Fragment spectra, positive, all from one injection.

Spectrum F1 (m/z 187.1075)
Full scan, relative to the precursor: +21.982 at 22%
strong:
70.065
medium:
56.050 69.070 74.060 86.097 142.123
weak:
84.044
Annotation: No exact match. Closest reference: H-Pro-Val-OH, CC(C)C(NC(=O)C1CCCN1)C(=O)O ([M+H]+ 215.1390), shifted by -28.0313 (-C2H4). (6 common, 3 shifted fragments) That gives C8H14N2O3 ([M+H]+). The formula is firmer than the structure. Observed at 6.7 min. CE 50.
Assigned peaks: 86.097 C5H12N+; 84.044 C4H6NO+; 74.060 C3H8NO+; 70.065 C4H8N+; 69.070 C5H9+; 56.050 C3H6N+

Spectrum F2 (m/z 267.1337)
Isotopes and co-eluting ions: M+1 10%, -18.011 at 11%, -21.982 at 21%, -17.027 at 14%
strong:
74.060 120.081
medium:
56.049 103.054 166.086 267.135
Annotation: Level 3: C13H18N2O4 | [M+H]+ | H-Thr-Phe-OH or isomer | c1cccc(CC(NC(=O)C(N)C(C)O)C(=O)O)c1. Class: Organic acids and derivatives / Carboxylic acids and derivatives. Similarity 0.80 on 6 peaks. Observed at 6.7 min. CE 50.
Assigned peaks: 267.135 precursor; 166.086 C9H12NO2+; 120.081 C8H10N+; 74.060 C3H8NO+; 56.049 C3H6N+

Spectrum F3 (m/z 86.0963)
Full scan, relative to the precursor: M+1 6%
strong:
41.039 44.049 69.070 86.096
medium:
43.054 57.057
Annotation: The ion is C5H12N+. May be an in-source fragment. Observed at 6.8 min. CE 50.
Assigned peaks: 86.096 precursor; 69.070 C5H9+ (NH3 lost); 44.049 C2H6N+ (C3H6 lost); 43.054 C3H7+ (C2H5N lost); 41.039 C3H5+ (C2H7N lost)

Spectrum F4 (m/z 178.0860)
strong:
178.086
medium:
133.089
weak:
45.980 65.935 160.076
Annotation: C10H12NO2+; most likely C10H11NO2 as [M+H]+. No structure assigned. Observed at 6.7 min. CE 50.
Candidates for C10H11NO2 [M+H]+, with the chance of each: 4-(5-methyl-3-pyridinyl)but-3-enoic acid, Cc1cncc(C=CCC(=O)O)c1: 0.16; 3-amino-5-cyclopropylbenzoic acid, Nc1cc(C(=O)O)cc(C2CC2)c1: 0.06; 2-(6-methyl-3-pyridinyl)cyclopropane-1-carboxylic acid, Cc1ccc(C2CC2C(=O)O)cn1: 0.04; not listed: 0.74
Assigned peaks: 178.086 precursor; 160.076 C10H10NO+ (H2O lost)

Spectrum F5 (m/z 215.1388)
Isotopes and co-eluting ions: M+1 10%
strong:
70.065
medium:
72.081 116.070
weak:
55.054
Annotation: [M+H]+, C10H18N2O3, CC(C)C(NC(=O)C1CCCN1)C(=O)O, H-Pro-Val-OH [level 2]. Belongs to Organic acids and derivatives > Carboxylic acids and derivatives. Observed at 6.8 min. CE 50.
Assigned peaks: 116.070 C5H10NO2+ (piece *NC(C(=O)O)C(C)C); 72.081 C4H10N+ valine immonium; 70.065 C4H8N+ pyrrolinium (proline/pyrrolidine immonium); 55.054 C4H7+

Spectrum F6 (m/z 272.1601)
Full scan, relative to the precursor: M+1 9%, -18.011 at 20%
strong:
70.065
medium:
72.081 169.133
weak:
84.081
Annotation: C12H22N3O4+; most likely C12H21N3O4 as [M+H]+. No structure assigned. Likely class: Carboxylic acids and derivatives. Observed at 6.7 min. CE 50.
Candidates for C12H21N3O4 [M+H]+, with the chance of each: Pro-Val-Gly, CC(C)C(NC(=O)C1CCCN1)C(=O)NCC(=O)O: 0.30; Pro-Gly-Val, CC(C)C(NC(=O)CNC(=O)C1CCCN1)C(=O)O: 0.04; not listed: 0.66
Assigned peaks: 169.133 C9H17N2O+; 84.081 C5H10N+; 72.081 C4H10N+; 70.065 C4H8N+

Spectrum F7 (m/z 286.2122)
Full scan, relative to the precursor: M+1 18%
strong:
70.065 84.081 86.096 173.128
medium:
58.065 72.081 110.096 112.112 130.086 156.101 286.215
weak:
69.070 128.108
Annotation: Tentative composition C14H28N3O3+. Likely class: Carboxylic acids and derivatives. Observed at 6.7 min. CE 50.
Assigned peaks: 286.215 precursor; 173.128 C8H17N2O2+; 156.101 C8H14NO2+; 130.086 C6H12NO2+; 128.108 C7H14NO+; 112.112 C7H14N+; 110.096 C7H12N+; 86.096 C5H12N+; 84.081 C5H10N+; 72.081 C4H10N+; 70.065 C4H8N+; 69.070 C5H9+; 58.065 C3H8N+

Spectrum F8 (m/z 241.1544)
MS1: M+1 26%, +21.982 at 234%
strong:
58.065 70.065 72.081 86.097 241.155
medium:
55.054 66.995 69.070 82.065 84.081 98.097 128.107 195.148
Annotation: The ion is C12H21N2O3+. Likely class: Carboxylic acids and derivatives. Observed at 6.7 min. CE 50.
Assigned peaks: 241.155 precursor; 195.148 C11H19N2O+ (CH2O2 lost); 128.107 C7H14NO+; 98.097 C6H12N+; 86.097 C5H12N+; 84.081 C5H10N+; 82.065 C5H8N+; 72.081 C4H10N+; 70.065 C4H8N+; 69.070 C5H9+; 58.065 C3H8N+; 55.054 C4H7+

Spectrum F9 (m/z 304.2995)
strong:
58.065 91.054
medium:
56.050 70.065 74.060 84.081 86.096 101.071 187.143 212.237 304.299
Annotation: Benzododecinium, CCCCCCCCCCCC[N+](C)(C)Cc1ccccc1 or a close isomer (C21H38N, [M]+). Likely class: Benzene and substituted derivatives. Observed at 6.7 min. CE 50.
Candidates for C21H38N [M]+, with the chance of each: Benzododecinium, CCCCCCCCCCCC[N+](C)(C)Cc1ccccc1: 0.92; not listed: 0.08
Assigned peaks: 304.299 precursor; 212.237 C14H30N+ (C7H8 lost); 91.054 C7H7+; 86.096 C5H12N+; 84.081 C5H10N+; 70.065 C4H8N+; 58.065 C3H8N+; 56.050 C3H6N+

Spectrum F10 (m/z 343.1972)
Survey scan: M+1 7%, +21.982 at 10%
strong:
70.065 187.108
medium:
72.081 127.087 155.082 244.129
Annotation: C15H27N4O5+; most likely C15H26N4O5 as [M+H]+. No structure assigned. Likely class: Polypeptides. Observed at 6.8 min. CE 50.
Candidates for C15H26N4O5 [M+H]+, with the chance of each: CC(NC(=O)C1CCCN1C(=O)CNC(=O)C(N)C(C)C)C(=O)O (in silico): 0.23; not listed: 0.77
Assigned peaks: 244.129 C10H18N3O4+ (C5H9NO lost); 187.108 C8H15N2O3+; 155.082 C7H11N2O2+; 127.087 C6H11N2O+; 72.081 C4H10N+; 70.065 C4H8N+

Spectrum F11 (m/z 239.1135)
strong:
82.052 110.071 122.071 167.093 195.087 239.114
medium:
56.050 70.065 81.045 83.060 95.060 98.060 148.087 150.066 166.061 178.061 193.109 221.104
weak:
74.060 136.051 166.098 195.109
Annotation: The ion is C10H15N4O3+. Likely class: Carboxylic acids and derivatives. May be an in-source fragment. Observed at 6.7 min. CE 50.
Assigned peaks: 239.114 precursor; 221.104 C10H13N4O2+ (H2O lost); 195.087 C8H11N4O2+ (C2H4O lost); 193.109 C9H13N4O+ (CH2O2 lost); 178.061 C8H8N3O2+ (C2H7NO lost); 167.093 C7H11N4O+ (C3H4O2 lost); 166.098 C8H12N3O+ (C2H3NO2 lost); 166.061 C7H8N3O2+ (C3H7NO lost); 150.066 C7H8N3O+ (C3H7NO2 lost); 148.087 C8H10N3+ (C2H5NO3 lost); 136.051 C6H6N3O+; 122.071 C6H8N3+; 110.071 C5H8N3+; 98.060 C5H8NO+; 95.060 C5H7N2+; 83.060 C4H7N2+; 81.045 C4H5N2+; 74.060 C3H8NO+; 70.065 C4H8N+; 56.050 C3H6N+

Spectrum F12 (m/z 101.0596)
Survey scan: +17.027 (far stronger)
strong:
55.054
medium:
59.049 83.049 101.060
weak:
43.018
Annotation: C5H9O2+; most likely C5H8O2 as [M+H]+. No structure assigned. Observed at 6.8 min. CE 50.
Candidates for C5H8O2 [M+H]+, with the chance of each: 5-valerolactone, O=C1CCCCO1: 0.44; Gamma-Valerolactone, CC1CCC(=O)O1: 0.05; not listed: 0.51
Assigned peaks: 101.060 precursor; 83.049 C5H7O+ (H2O lost); 59.049 C3H7O+ (C2H2O lost); 55.054 C4H7+ (CH2O2 lost); 43.018 C2H3O+ (C3H6O lost)

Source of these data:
Source: Escherichia coli
MS platform: Thermo Orbitrap Exploris 240
Material: culture supernatant
Dose: 4x MIC
Time: 0 h
Strain: clinical isolate
Project: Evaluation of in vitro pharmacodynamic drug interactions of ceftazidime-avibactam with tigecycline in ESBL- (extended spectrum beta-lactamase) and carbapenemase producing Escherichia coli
